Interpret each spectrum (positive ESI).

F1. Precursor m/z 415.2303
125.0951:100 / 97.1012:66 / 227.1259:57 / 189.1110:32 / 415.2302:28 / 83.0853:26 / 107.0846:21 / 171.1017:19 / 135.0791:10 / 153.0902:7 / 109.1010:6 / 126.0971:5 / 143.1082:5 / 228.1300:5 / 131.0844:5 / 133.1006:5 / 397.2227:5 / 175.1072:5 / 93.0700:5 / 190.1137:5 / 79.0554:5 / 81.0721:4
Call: Composition C21H35O8+; not identified further. Estimated probability 0.94. Observed at 4.9 min.
Fragment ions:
- 415.2302 precursor
- 397.2227 C21H33O7+ loss of H2O
- 227.1259 C12H19O4+ loss of C9H16O4
- 189.1110 C9H17O4+
- 171.1017 C9H15O3+
- 153.0902 C9H13O2+
- 143.1082 C8H15O2+
- 135.0791 C9H11O+
- 133.1006 C10H13+
- 131.0844 C10H11+
- 125.0951 C8H13O+
- 109.1010 C8H13+
- 107.0846 C8H11+
- 97.1012 C7H13+
- 93.0700 C7H9+
- 83.0853 C6H11+
- 79.0554 C6H7+

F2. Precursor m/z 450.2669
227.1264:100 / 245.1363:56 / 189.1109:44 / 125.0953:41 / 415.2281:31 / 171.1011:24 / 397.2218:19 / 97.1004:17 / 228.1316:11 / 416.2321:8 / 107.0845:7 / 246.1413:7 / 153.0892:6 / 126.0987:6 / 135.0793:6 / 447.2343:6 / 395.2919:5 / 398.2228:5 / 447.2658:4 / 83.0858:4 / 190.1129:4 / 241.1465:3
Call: Tentative composition C21H40NO9+. Observed at 4.9 min.
Fragment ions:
- 397.2218 C21H33O7+ loss of 2 H2O + NH3
- 245.1363 C12H21O5+
- 227.1264 C12H19O4+
- 189.1109 C9H17O4+
- 171.1011 C9H15O3+
- 135.0793 C9H11O+
- 125.0953 C8H13O+
- 107.0845 C8H11+
- 97.1004 C7H13+

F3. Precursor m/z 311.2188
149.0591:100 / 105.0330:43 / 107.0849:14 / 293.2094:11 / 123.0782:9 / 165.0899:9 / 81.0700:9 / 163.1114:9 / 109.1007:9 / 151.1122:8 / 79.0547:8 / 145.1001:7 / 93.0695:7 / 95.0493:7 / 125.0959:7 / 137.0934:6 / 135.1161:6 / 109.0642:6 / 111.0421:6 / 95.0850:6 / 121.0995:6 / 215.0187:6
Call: Composition C18H31O4+; not identified further. Estimated probability 0.99. Observed at 5.0 min.
Fragment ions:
- 293.2094 C18H29O3+ loss of H2O
- 165.0899 C10H13O2+ loss of C8H18O2
- 163.1114 C11H15O+ loss of C7H16O3
- 151.1122 C10H15O+ loss of C8H16O3
- 149.0591 C9H9O2+ loss of C9H22O2
- 145.1001 C11H13+ loss of C7H18O4
- 135.1161 C10H15+ loss of C8H16O4
- 125.0959 C8H13O+ loss of C10H18O3
- 109.1007 C8H13+
- 109.0642 C7H9O+
- 107.0849 C8H11+
- 105.0330 C7H5O+
- 95.0850 C7H11+
- 95.0493 C6H7O+
- 93.0695 C7H9+
- 81.0700 C6H9+
- 79.0547 C6H7+

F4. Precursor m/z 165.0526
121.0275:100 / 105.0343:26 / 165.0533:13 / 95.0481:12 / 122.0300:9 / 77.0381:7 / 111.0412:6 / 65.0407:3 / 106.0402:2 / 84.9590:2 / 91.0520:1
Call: Composition C9H9O3+; not identified further. Estimated probability 0.99. Observed at 5.1 min.
Fragment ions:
- 165.0533 precursor
- 121.0275 C7H5O2+ loss of C2H4O
- 105.0343 C7H5O+ loss of C2H4O2
- 95.0481 C6H7O+ loss of C3H2O2
- 77.0381 C6H5+ loss of C3H4O3

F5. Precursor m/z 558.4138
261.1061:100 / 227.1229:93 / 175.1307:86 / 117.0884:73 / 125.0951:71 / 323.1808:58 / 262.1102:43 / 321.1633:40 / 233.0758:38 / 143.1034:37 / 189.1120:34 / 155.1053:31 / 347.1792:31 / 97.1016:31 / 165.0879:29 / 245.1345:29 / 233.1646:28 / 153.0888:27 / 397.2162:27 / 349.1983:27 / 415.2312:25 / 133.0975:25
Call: Ion C28H51F3N7O+; neutral C28H50F3N7O, RDBE 6; structure open. Observed at 5.3 min.
Fragment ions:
- 349.1983 C14H24F3N6O+
- 347.1792 C14H22F3N6O+
- 323.1808 C12H22F3N6O+
- 321.1633 C12H20F3N6O+
- 233.1646 C14H21N2O+
- 189.1120 C10H13N4+
- 97.1016 C7H13+

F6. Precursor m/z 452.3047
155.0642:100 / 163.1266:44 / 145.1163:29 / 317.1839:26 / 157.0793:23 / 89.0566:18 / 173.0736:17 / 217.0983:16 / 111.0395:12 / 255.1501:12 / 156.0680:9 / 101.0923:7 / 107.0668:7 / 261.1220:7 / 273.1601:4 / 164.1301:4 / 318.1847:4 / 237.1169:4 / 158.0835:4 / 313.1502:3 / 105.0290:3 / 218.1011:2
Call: No annotation. Observed at 6.7 min.

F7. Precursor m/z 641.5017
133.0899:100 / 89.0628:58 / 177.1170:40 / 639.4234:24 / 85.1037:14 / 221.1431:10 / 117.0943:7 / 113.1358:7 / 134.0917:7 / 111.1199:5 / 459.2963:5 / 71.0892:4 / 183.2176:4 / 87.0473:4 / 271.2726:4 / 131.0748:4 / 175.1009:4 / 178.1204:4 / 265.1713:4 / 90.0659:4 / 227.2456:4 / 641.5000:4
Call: Unassigned. Observed at 7.3 min.

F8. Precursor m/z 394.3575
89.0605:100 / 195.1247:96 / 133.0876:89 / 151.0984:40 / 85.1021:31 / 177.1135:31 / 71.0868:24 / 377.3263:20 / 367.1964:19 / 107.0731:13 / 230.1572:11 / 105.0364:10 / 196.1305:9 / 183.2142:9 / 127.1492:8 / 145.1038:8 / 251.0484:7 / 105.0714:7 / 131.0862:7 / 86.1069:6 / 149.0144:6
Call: Ion C21H48NO5+, likely [M+NH4]+ of C21H44O5; structure open. Class: Organooxygen compounds. Estimated probability 0.94. Observed at 7.5 min.
Possible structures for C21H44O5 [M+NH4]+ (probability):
- 2-[2-[2-(2-tridecoxyethoxy)ethoxy]ethoxy]ethanol, CCCCCCCCCCCCCOCCOCCOCCOCCO (0.13)
- 2-[2-[2-(2-tridecan-7-yloxyethoxy)ethoxy]ethoxy]ethanol, CCCCCCC(CCCCCC)OCCOCCOCCOCCO (0.06)
- CCCCCCCCCCCC(C)OCCOCCOCCOCCO (in silico) (0.04)
- other (0.77)
Fragment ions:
- 377.3263 C21H45O5+ loss of NH3
- 195.1247 C8H19O5+ loss of C13H29N
- 151.0984 C6H15O4+
- 131.0862 C10H11+
- 127.1492 C9H19+
- 105.0714 C8H9+
- 85.1021 C6H13+
- 71.0868 C5H11+

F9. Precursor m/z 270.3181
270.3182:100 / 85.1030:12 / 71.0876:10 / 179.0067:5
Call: Composition C18H40N+; not identified further. Class: Organonitrogen compounds. Estimated probability 0.99. Observed at 7.8 min.
Fragment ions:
- 270.3182 precursor
- 85.1030 C6H13+ loss of C12H27N
- 71.0876 C5H11+ loss of C13H29N

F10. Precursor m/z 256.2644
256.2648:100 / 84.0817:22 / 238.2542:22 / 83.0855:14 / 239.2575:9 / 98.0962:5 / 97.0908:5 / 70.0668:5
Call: Ion C16H34NO+, likely [M+H]+ of C16H33NO; structure open. Estimated probability 0.96. Observed at 8.7 min.
Fragment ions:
- 256.2648 precursor
- 238.2542 C16H32N+ loss of H2O
- 98.0962 C6H12N+ loss of C10H22O
- 84.0817 C5H10N+ loss of C11H24O
- 83.0855 C6H11+ loss of C10H23NO
- 70.0668 C4H8N+ loss of C12H26O

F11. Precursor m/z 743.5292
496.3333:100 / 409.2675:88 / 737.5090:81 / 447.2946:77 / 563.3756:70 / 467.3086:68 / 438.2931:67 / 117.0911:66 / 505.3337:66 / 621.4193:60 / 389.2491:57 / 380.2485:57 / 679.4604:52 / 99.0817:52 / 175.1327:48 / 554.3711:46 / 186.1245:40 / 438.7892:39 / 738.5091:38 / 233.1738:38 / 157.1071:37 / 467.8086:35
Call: No annotation. Observed at 10.1 min.

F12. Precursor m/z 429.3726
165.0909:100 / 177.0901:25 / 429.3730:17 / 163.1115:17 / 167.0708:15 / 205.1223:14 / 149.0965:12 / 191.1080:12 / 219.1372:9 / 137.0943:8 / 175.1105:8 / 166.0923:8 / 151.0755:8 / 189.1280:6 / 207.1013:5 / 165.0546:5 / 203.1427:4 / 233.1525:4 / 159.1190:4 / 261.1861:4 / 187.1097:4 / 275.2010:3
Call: Composition C29H49O2+; not identified further. Class: Prenol lipids. Estimated probability 0.99. Observed at 10.2 min.
Possible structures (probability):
- Cc1c(C)c2c(c(C)c1O)C=CC(C)(CCCC(C)CCCC(C)CCCC(C)C)O2 as [M+H]+ (0.12)
- Tocopherylquinone, CC1=C(C)C(=O)C(CCC(C)(O)CCCC(C)CCCC(C)CCCC(C)C)=C(C)C1=O as [M+H-H2O]+ (0.09)
- Cc1c(C)c2c(c(C)c1O)CCC(C)(CCCC(C)CCCC(C)CCCC(C)(C)O)O2 as [M+H-H2O]+ (0.04)
- 13-hydroxy-alpha-tocopherol, Cc1c(C)c2c(c(C)c1O)CCC(C)(CCCC(C)CCCC(C)CCCC(C)CO)O2 as [M+H-H2O]+ (0.03)
- other (0.72)
Fragment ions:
- 429.3730 precursor
- 233.1525 C15H21O2+ loss of C14H28
- 219.1372 C14H19O2+
- 205.1223 C13H17O2+
- 203.1427 C14H19O+
- 191.1080 C12H15O2+
- 189.1280 C13H17O+
- 177.0901 C11H13O2+
- 175.1105 C12H15O+
- 165.0909 C10H13O2+
- 163.1115 C11H15O+
- 159.1190 C12H15+
- 151.0755 C9H11O2+
- 149.0965 C10H13O+

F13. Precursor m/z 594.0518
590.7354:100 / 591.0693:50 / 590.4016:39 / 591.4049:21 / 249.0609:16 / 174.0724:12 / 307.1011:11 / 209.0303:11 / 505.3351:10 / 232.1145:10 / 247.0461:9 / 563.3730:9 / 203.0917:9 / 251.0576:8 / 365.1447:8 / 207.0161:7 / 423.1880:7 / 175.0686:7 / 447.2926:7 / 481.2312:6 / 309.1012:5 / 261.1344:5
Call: Not annotated. Observed at 10.3 min.

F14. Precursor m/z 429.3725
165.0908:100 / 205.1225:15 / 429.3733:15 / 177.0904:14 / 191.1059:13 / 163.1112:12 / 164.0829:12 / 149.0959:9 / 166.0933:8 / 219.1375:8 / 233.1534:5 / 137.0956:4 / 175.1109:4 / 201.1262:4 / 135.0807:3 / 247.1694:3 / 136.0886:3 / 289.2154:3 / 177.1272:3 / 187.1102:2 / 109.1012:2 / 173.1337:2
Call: Composition C29H49O2+; not identified further. Class: Prenol lipids. Estimated probability 0.99. Observed at 10.6 min.
Possible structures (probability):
- Cc1c(C)c2c(c(C)c1O)C=CC(C)(CCCC(C)CCCC(C)CCCC(C)C)O2 as [M+H]+ (0.12)
- Tocopherylquinone, CC1=C(C)C(=O)C(CCC(C)(O)CCCC(C)CCCC(C)CCCC(C)C)=C(C)C1=O as [M+H-H2O]+ (0.09)
- Cc1c(C)c2c(c(C)c1O)CCC(C)(CCCC(C)CCCC(C)CCCC(C)(C)O)O2 as [M+H-H2O]+ (0.04)
- 13-hydroxy-alpha-tocopherol, Cc1c(C)c2c(c(C)c1O)CCC(C)(CCCC(C)CCCC(C)CCCC(C)CO)O2 as [M+H-H2O]+ (0.03)
- other (0.72)
Fragment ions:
- 429.3733 precursor
- 233.1534 C15H21O2+ loss of C14H28
- 219.1375 C14H19O2+
- 205.1225 C13H17O2+
- 191.1059 C12H15O2+
- 177.0904 C11H13O2+
- 175.1109 C12H15O+
- 165.0908 C10H13O2+
- 163.1112 C11H15O+
- 149.0959 C10H13O+
- 137.0956 C9H13O+

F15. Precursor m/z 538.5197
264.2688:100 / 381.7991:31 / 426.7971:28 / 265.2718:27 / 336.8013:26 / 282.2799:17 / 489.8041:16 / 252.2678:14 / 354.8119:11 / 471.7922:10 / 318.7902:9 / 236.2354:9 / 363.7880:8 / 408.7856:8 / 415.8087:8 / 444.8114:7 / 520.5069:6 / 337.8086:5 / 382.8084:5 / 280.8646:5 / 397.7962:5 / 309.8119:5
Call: Cer 18:1;O2/16:0, C34H67NO3, [M+H]+; ceramide by its class-specific fragments. Observed at 10.9 min.
Fragment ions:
- 520.5069 C34H66NO2+ loss of H2O
- 282.2799 C18H36NO+
- 264.2688 C18H34N+
- 252.2678 C17H34N+
- 236.2354 C16H30N+

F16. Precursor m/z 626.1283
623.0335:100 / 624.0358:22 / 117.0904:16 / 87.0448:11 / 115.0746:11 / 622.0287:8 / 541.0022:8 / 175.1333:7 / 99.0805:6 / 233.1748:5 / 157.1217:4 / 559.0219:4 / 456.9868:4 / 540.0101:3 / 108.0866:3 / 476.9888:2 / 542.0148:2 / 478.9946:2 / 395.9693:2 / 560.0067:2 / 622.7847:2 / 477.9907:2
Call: Unknown. Observed at 11.0 min.

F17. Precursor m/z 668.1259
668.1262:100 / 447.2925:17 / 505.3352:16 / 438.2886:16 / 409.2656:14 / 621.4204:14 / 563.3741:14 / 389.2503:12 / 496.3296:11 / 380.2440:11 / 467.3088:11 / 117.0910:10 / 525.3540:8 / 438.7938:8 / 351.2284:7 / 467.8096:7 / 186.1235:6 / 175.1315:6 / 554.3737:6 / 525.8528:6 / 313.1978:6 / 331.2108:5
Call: No confident match or formula. Observed at 11.2 min.

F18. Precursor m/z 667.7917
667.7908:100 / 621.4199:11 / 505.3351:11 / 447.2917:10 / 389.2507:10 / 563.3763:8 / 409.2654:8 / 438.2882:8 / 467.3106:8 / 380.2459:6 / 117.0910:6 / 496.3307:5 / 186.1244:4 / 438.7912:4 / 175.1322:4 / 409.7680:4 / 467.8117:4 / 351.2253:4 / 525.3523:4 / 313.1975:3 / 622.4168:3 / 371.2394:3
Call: No confident match or formula. Observed at 11.3 min.

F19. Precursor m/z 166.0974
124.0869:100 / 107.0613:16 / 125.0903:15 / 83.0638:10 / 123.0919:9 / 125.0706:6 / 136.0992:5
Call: Ion C8H12N3O+, likely [M+H]+ of C8H11N3O; structure open. Estimated probability 0.98. Observed at 12.1 min.
Fragment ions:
- 125.0706 C6H9N2O+ loss of C2H3N
- 124.0869 C6H10N3+ loss of C2H2O
- 123.0919 C7H11N2+ loss of HNCO
- 107.0613 C6H7N2+ loss of C2H5NO

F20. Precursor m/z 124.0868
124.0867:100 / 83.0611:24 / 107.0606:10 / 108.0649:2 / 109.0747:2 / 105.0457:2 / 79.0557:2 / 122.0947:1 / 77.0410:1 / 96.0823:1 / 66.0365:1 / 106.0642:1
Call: Composition C6H10N3+; not identified further. Class: Diazines. Estimated probability 1.00. Observed at 12.2 min.
Fragment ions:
- 124.0867 precursor
- 107.0606 C6H7N2+ loss of NH3
- 83.0611 C4H7N2+ loss of C2H3N

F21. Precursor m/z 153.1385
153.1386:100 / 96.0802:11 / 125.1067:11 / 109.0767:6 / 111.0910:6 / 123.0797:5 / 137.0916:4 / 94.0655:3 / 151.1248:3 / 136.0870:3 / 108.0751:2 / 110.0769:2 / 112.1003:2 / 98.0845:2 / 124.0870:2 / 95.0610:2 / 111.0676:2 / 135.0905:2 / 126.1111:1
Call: Composition C9H17N2+; not identified further. Class: Azepanes. Estimated probability 1.00. Observed at 12.2 min.
Fragment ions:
- 153.1386 precursor
- 125.1067 C7H13N2+ loss of C2H4
- 111.0910 C6H11N2+ loss of C3H6
- 109.0767 C6H9N2+ loss of C3H8
- 96.0802 C6H10N+ loss of C3H7N
- 95.0610 C5H7N2+ loss of C4H10
- 94.0655 C6H8N+ loss of C3H9N

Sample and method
Species: Homo sapiens
Mass spectrometer: maXis
Study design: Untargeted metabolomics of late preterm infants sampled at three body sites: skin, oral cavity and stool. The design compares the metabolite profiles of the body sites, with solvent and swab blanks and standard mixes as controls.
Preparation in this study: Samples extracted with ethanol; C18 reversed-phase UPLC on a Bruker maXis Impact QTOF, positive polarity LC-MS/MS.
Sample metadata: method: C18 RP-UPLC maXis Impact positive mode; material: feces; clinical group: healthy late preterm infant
